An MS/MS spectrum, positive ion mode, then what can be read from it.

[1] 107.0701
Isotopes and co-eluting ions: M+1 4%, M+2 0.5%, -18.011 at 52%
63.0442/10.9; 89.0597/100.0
Composition C4H11O3+; not identified further. Confidence 1.00. RT 21.7 min.
Chance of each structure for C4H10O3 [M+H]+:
  Diethylene glycol, OCCOCCO, p=0.11
  1,2,4-Butanetriol, OCCC(O)CO, p=0.06
  none of these, p=0.83
Peak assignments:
  63.0442 C2H7O2+ loss of C2H4O
  89.0597 C4H9O2+ loss of H2O

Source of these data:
Organism or sample type: Mus musculus
MS platform: Thermo Exactive Plus Orbitrap
Sample: genotype: wild type; time: 9 h; material: bone marrow-derived macrophages; method: HILIC, positive mode; treatment: cystine starvation; chromatography: HILIC; XBridge BEH Amide (150 x 2.1mm, 2.5um)
Data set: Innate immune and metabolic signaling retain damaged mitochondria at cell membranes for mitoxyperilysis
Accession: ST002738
